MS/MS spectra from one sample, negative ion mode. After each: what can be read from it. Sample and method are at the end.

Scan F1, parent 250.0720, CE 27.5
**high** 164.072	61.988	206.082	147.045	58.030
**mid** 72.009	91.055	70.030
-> The ion is C12H12NO5-. Confidence 0.99.
Peak formulas, by exact mass: 58.030 C2H4NO-; 70.030 C3H4NO-; 72.009 C2H2NO2-; 91.055 C7H7-; 147.045 C9H7O2-; 164.072 C9H10NO2- (C3H2O3 lost); 206.082 C11H12NO3- (CO2 lost)

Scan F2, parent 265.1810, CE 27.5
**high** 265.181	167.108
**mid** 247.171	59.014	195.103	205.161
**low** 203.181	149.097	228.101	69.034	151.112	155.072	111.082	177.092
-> The ion is C16H25O3-. Class: Fatty Acyls. Confidence 1.00.
Peak formulas, by exact mass: 59.014 C2H3O2-; 69.034 C4H5O-; 111.082 C7H11O-; 149.097 C10H13O-; 151.112 C10H15O-; 155.072 C8H11O3-; 167.108 C10H15O2- (C6H10O lost); 177.092 C11H13O2- (C5H12O lost); 195.103 C11H15O3- (C5H10 lost); 203.181 C15H23- (CH2O3 lost); 205.161 C14H21O- (C2H4O2 lost); 247.171 C16H23O2- (H2O lost); 265.181 precursor

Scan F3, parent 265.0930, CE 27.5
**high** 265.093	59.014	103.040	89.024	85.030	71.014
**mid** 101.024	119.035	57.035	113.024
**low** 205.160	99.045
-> Ion C10H17O8-, likely [M-H]- of C10H18O8; structure open. Confidence 0.99.
Ranked candidates for C10H18O8 [M-H]-: CC(C)(OC1OC(CO)C(O)C(O)C1O)C(=O)O (0.23); other (0.77)
Peak formulas, by exact mass: 57.035 C3H5O-; 59.014 C2H3O2-; 71.014 C3H3O2-; 85.030 C4H5O2-; 89.024 C3H5O3-; 101.024 C4H5O3-; 103.040 C4H7O3-; 113.024 C5H5O3-; 119.035 C4H7O4-; 265.093 precursor

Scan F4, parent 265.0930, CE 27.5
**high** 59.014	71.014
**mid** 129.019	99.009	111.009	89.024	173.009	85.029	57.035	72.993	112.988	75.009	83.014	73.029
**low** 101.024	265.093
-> Ion C10H17O8-, likely [M-H]- of C10H18O8; structure open. Confidence 0.95.
Peak formulas, by exact mass: 57.035 C3H5O-; 59.014 C2H3O2-; 71.014 C3H3O2-; 72.993 C2HO3-; 73.029 C3H5O2-; 75.009 C2H3O3-; 83.014 C4H3O2-; 85.029 C4H5O2-; 89.024 C3H5O3-; 99.009 C4H3O3-; 101.024 C4H5O3-; 111.009 C5H3O3-; 112.988 C4HO4-; 129.019 C5H5O4-; 265.093 precursor

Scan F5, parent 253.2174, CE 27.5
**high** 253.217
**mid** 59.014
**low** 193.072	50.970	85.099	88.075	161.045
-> Ion C16H29O2-, likely [M-H]- of C16H30O2; structure open. Confidence 0.95.
Ranked candidates for C16H30O2 [M-H]-: 11Z-Tetradecenyl acetate, CCC=CCCCCCCCCCCOC(C)=O (0.30); 12-methyltridec-11-enyl acetate, CC(=O)OCCCCCCCCCCC=C(C)C (0.04); 7Z-Tetradecenyl acetate, CCCCCCC=CCCCCCCOC(C)=O (0.03); other (0.63)
Peak formulas, by exact mass: 59.014 C2H3O2-; 253.217 precursor

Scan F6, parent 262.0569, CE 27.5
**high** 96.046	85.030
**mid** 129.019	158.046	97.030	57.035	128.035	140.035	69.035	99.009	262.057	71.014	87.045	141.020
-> Ion C9H12NO8-, likely [M-H]- of C9H13NO8; structure open. Confidence 0.94.
Ranked candidates for C9H13NO8 [M-H]-: Ascorbalamic acid, O=C(O)C1CC(O)(C2(O)OCC(O)C2O)C(=O)N1 (0.27); O=C1NC(=O)C(C2OC(CO)C(O)C(O)C2O)O1 (0.05); other (0.68)
Peak formulas, by exact mass: 57.035 C3H5O-; 69.035 C4H5O-; 71.014 C3H3O2-; 85.030 C4H5O2-; 87.045 C4H7O2-; 96.046 C5H6NO-; 97.030 C5H5O2-; 99.009 C4H3O3-; 128.035 C5H6NO3-; 129.019 C5H5O4-; 140.035 C6H6NO3-; 141.020 C6H5O4-; 158.046 C6H8NO4-; 262.057 precursor

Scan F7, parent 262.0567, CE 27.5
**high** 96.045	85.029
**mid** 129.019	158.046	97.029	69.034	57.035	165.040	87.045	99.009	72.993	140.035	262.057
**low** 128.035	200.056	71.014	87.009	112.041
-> Ion C9H12NO8-, likely [M-H]- of C9H13NO8; structure open. Confidence 0.94.
Ranked candidates for C9H13NO8 [M-H]-: Ascorbalamic acid, O=C(O)C1CC(O)(C2(O)OCC(O)C2O)C(=O)N1 (0.27); O=C1NC(=O)C(C2OC(CO)C(O)C(O)C2O)O1 (0.05); other (0.68)
Peak formulas, by exact mass: 57.035 C3H5O-; 69.034 C4H5O-; 71.014 C3H3O2-; 72.993 C2HO3-; 85.029 C4H5O2-; 87.009 C3H3O3-; 87.045 C4H7O2-; 96.045 C5H6NO-; 97.029 C5H5O2-; 99.009 C4H3O3-; 112.041 C5H6NO2-; 128.035 C5H6NO3-; 129.019 C5H5O4-; 140.035 C6H6NO3-; 158.046 C6H8NO4-; 165.040 C5H9O6- (C4H3NO2 lost); 200.056 C8H10NO5- (CH2O3 lost); 262.057 precursor

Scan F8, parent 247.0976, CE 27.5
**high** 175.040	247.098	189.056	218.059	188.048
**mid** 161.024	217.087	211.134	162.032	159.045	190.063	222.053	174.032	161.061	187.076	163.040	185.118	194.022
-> Ion C14H15O4-, likely [M-H]- of C14H16O4; structure open. Confidence 0.99.
Ranked candidates for C14H16O4 [M-H]-: Spiciferone B, CCC1(C)C(=O)C=Cc2c1oc(CO)c(C)c2=O (0.07); Spiciferone C, CCC1(C)C(=O)C=Cc2c1oc(C)c(CO)c2=O (0.04); other (0.89)
Peak formulas, by exact mass: 159.045 C10H7O2- (C4H8O2 lost); 161.024 C9H5O3- (C5H10O lost); 161.061 C10H9O2- (C4H6O2 lost); 162.032 C9H6O3-•; 163.040 C9H7O3- (C5H8O lost); 174.032 C10H6O3-•; 175.040 C10H7O3- (C4H8O lost); 187.076 C12H11O2- (C2H4O2 lost); 188.048 C11H8O3-•; 189.056 C11H9O3- (C3H6O lost); 190.063 C11H10O3-•; 217.087 C13H13O3- (CH2O lost); 218.059 C12H10O4-•; 247.098 precursor

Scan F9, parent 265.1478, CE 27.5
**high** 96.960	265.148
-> Ion C12H25O4S-, likely [M-H]- of C12H26O4S; structure open. Confidence 0.93.
Ranked candidates for C12H26O4S [M-H]-: Dodecyl sulfate, CCCCCCCCCCCCOS(=O)(=O)O (0.30); dodecan-6-yl hydrogen sulfate, CCCCCCC(CCCCC)OS(=O)(=O)O (0.06); dodecan-5-yl hydrogen sulfate, CCCCCCCC(CCCC)OS(=O)(=O)O (0.06); 7-methylundecyl hydrogen sulfate, CCCCC(C)CCCCCCOS(=O)(=O)O (0.04); 2-methylundecyl hydrogen sulfate, CCCCCCCCCC(C)COS(=O)(=O)O (0.04); other (0.50)
Peak formulas, by exact mass: 96.960 HO4S-; 265.148 precursor

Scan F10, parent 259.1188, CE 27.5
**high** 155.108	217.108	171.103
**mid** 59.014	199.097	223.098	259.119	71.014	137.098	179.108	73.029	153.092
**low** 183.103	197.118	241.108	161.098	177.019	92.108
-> The ion is C12H19O6-. Confidence 1.00.
Peak formulas, by exact mass: 59.014 C2H3O2-; 71.014 C3H3O2-; 73.029 C3H5O2-; 137.098 C9H13O-; 153.092 C9H13O2-; 155.108 C9H15O2-; 171.103 C9H15O3- (C3H4O3 lost); 179.108 C11H15O2- (CH4O4 lost); 199.097 C10H15O4- (C2H4O2 lost); 217.108 C10H17O5- (C2H2O lost); 223.098 C12H15O4- (2 H2O lost); 259.119 precursor

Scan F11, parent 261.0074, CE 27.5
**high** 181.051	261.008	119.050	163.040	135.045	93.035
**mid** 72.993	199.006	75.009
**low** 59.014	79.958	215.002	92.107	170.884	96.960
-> Ion C9H9O7S-, likely [M-H]- of C9H10O7S; structure open. Confidence 1.00.
Ranked candidates for C9H10O7S [M-H]-: O=C(O)C(O)Cc1ccc(OS(=O)(=O)O)cc1 (in silico) (0.22); other (0.78)
Peak formulas, by exact mass: 59.014 C2H3O2-; 72.993 C2HO3-; 75.009 C2H3O3-; 93.035 C6H5O-; 119.050 C8H7O-; 135.045 C8H7O2-; 163.040 C9H7O3- (H2O4S lost); 181.051 C9H9O4- (SO3 lost); 199.006 C8H7O4S- (CH2O3 lost); 215.002 C8H7O5S- (CH2O2 lost); 261.008 precursor

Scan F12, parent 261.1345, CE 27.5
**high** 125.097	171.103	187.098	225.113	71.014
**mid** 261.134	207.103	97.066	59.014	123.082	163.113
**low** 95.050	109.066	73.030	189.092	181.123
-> The ion is C12H21O6-. Confidence 1.00.
Peak formulas, by exact mass: 59.014 C2H3O2-; 71.014 C3H3O2-; 95.050 C6H7O-; 97.066 C6H9O-; 123.082 C8H11O-; 125.097 C8H13O-; 163.113 C11H15O- (CH6O5 lost); 171.103 C9H15O3- (C3H6O3 lost); 187.098 C9H15O4- (C3H6O2 lost); 207.103 C12H15O3- (3 H2O lost); 225.113 C12H17O4- (2 H2O lost); 261.134 precursor

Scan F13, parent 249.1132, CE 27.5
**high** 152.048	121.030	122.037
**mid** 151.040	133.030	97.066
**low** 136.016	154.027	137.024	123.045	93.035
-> The ion is C14H17O4-. Confidence 0.99.
Peak formulas, by exact mass: 97.066 C6H9O-; 121.030 C7H5O2-; 122.037 C7H6O2-•; 133.030 C8H5O2-; 137.024 C7H5O3-; 151.040 C8H7O3- (C6H10O lost); 152.048 C8H8O3-•

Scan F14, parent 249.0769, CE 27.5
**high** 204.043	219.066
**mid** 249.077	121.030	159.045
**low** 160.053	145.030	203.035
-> Ion C13H13O5-, likely [M-H]- of C13H14O5; structure open. Confidence 0.98.
Peak formulas, by exact mass: 121.030 C7H5O2-; 145.030 C9H5O2-; 159.045 C10H7O2- (C3H6O3 lost); 204.043 C11H8O4-•; 219.066 C12H11O4- (CH2O lost); 249.077 precursor

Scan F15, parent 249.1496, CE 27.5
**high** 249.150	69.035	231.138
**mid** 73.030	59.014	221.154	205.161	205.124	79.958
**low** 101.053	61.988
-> Ion C15H21O3-, likely [M-H]- of C15H22O3; structure open. Class: Fatty Acyls. Confidence 0.94.
Peak formulas, by exact mass: 59.014 C2H3O2-; 69.035 C4H5O-; 73.030 C3H5O2-; 205.124 C13H17O2- (C2H4O lost); 205.161 C14H21O- (CO2 lost); 221.154 C14H21O2- (CO lost); 231.138 C15H19O2- (H2O lost); 249.150 precursor

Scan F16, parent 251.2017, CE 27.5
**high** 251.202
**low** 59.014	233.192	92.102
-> Ion C16H27O2-, likely [M-H]- of C16H28O2; structure open. Confidence 0.90.
Peak formulas, by exact mass: 59.014 C2H3O2-; 233.192 C16H25O- (H2O lost); 251.202 precursor

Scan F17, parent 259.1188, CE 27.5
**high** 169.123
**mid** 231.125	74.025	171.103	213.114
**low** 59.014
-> The ion is C12H19O6-. Confidence 1.00.
Peak formulas, by exact mass: 169.123 C10H17O2- (C2H2O4 lost); 171.103 C9H15O3- (C3H4O3 lost); 213.114 C11H17O4- (CH2O2 lost); 231.125 C11H19O5- (CO lost)

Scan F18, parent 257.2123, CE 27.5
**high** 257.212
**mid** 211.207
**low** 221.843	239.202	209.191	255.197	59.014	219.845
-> The ion is C15H29O3-. Confidence 1.00.
Peak formulas, by exact mass: 59.014 C2H3O2-; 209.191 C14H25O- (CH4O2 lost); 211.207 C14H27O- (CH2O2 lost); 239.202 C15H27O2- (H2O lost); 257.212 precursor

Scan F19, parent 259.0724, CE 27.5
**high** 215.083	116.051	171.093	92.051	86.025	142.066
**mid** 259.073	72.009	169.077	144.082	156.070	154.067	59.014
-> The ion is C13H11N2O4-. Confidence 1.00.
Peak formulas, by exact mass: 59.014 C2H3O2-; 72.009 C2H2NO2-; 86.025 C3H4NO2-; 92.051 C6H6N-; 116.051 C8H6N-; 142.066 C10H8N-; 144.082 C10H10N-; 154.067 C11H8N-; 156.070 C10H8N2-•; 169.077 C11H9N2- (C2H2O4 lost); 171.093 C11H11N2- (C2O4 lost); 215.083 C12H11N2O2- (CO2 lost); 259.073 precursor

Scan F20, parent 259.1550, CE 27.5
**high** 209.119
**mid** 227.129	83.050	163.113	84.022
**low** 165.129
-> Ion C13H23O5-, likely [M-H]- of C13H24O5; structure open. Confidence 0.99.
Peak formulas, by exact mass: 83.050 C5H7O-; 163.113 C11H15O- (C2H8O4 lost); 165.129 C11H17O- (C2H6O4 lost); 209.119 C12H17O3- (CH6O2 lost); 227.129 C12H19O4- (CH4O lost)

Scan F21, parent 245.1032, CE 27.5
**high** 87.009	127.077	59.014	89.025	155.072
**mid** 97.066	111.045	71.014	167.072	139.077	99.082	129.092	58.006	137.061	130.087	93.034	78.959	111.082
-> The ion is C11H17O6-. Confidence 1.00.
Peak formulas, by exact mass: 59.014 C2H3O2-; 71.014 C3H3O2-; 87.009 C3H3O3-; 89.025 C3H5O3-; 93.034 C6H5O-; 97.066 C6H9O-; 99.082 C6H11O-; 111.045 C6H7O2-; 111.082 C7H11O-; 127.077 C7H11O2-; 129.092 C7H13O2-; 137.061 C8H9O2-; 139.077 C8H11O2-; 155.072 C8H11O3- (C3H6O3 lost); 167.072 C9H11O3- (C2H6O3 lost)

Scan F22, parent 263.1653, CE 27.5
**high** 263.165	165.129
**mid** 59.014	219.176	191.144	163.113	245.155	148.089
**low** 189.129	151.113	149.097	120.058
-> The ion is C16H23O3-. Class: Fatty Acyls. Confidence 1.00.
Peak formulas, by exact mass: 59.014 C2H3O2-; 148.089 C10H12O-•; 149.097 C10H13O-; 151.113 C10H15O-; 163.113 C11H15O-; 165.129 C11H17O- (C5H6O2 lost); 189.129 C13H17O- (C3H6O2 lost); 191.144 C13H19O- (C3H4O2 lost); 219.176 C15H23O- (CO2 lost); 245.155 C16H21O2- (H2O lost); 263.165 precursor

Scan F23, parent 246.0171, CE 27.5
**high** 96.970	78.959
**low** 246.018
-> Ion C8H9NO6P-, likely [M-H]- of C8H10NO6P; structure open. Confidence 0.97.
Ranked candidates for C8H10NO6P [M-H]-: Pyridoxal 5'-phosphate, Cc1ncc(COP(=O)(O)O)c(C=O)c1O (0.22); other (0.78)
Peak formulas, by exact mass: 78.959 O3P-; 96.970 H2O4P-; 246.018 precursor

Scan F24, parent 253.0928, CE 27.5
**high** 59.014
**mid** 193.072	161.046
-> The ion is C9H17O8-. Confidence 1.00.
Peak formulas, by exact mass: 59.014 C2H3O2-; 161.046 C6H9O5- (C3H8O3 lost); 193.072 C7H13O6- (C2H4O2 lost)

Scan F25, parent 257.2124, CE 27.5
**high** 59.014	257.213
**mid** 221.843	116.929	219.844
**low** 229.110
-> The ion is C15H29O3-. Confidence 0.96.
Peak formulas, by exact mass: 59.014 C2H3O2-; 257.213 precursor

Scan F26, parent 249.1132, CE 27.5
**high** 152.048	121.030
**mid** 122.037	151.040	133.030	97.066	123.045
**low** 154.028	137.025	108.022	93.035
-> The ion is C14H17O4-. Confidence 0.99.
Peak formulas, by exact mass: 97.066 C6H9O-; 121.030 C7H5O2-; 122.037 C7H6O2-•; 123.045 C7H7O2-; 133.030 C8H5O2-; 137.025 C7H5O3-; 151.040 C8H7O3- (C6H10O lost); 152.048 C8H8O3-•

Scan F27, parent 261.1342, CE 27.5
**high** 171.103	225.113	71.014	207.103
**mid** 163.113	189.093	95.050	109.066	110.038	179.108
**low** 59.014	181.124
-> Ion C12H21O6-, likely [M-H]- of C12H22O6; structure open. Confidence 0.93.
Peak formulas, by exact mass: 59.014 C2H3O2-; 71.014 C3H3O2-; 95.050 C6H7O-; 109.066 C7H9O-; 163.113 C11H15O- (CH6O5 lost); 171.103 C9H15O3- (C3H6O3 lost); 179.108 C11H15O2- (CH6O4 lost); 181.124 C11H17O2- (CH4O4 lost); 189.093 C12H13O2- (H8O4 lost); 207.103 C12H15O3- (3 H2O lost); 225.113 C12H17O4- (2 H2O lost)

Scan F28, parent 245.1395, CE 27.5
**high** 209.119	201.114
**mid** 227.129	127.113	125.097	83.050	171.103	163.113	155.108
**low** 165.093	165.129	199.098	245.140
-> Ion C12H21O5-, likely [M-H]- of C12H22O5; structure open. Confidence 1.00.
Peak formulas, by exact mass: 83.050 C5H7O-; 125.097 C8H13O-; 127.113 C8H15O-; 155.108 C9H15O2- (C3H6O3 lost); 163.113 C11H15O- (CH6O4 lost); 165.093 C10H13O2- (C2H8O3 lost); 165.129 C11H17O- (CH4O4 lost); 171.103 C9H15O3- (C3H6O2 lost); 201.114 C10H17O4- (C2H4O lost); 209.119 C12H17O3- (2 H2O lost); 227.129 C12H19O4- (H2O lost); 245.140 precursor

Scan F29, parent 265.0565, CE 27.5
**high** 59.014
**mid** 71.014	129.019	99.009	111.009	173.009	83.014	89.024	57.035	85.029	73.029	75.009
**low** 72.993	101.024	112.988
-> Ion C9H13O9-, likely [M-H]- of C9H14O9; structure open. Confidence 0.88.
Peak formulas, by exact mass: 57.035 C3H5O-; 59.014 C2H3O2-; 71.014 C3H3O2-; 72.993 C2HO3-; 73.029 C3H5O2-; 75.009 C2H3O3-; 83.014 C4H3O2-; 85.029 C4H5O2-; 89.024 C3H5O3-; 99.009 C4H3O3-; 101.024 C4H5O3-; 111.009 C5H3O3-; 129.019 C5H5O4-; 173.009 C6H5O6- (C3H8O3 lost)

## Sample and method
Species named by the depositors: Cycas revoluta
Acquired on: Q Exactive
Dataset: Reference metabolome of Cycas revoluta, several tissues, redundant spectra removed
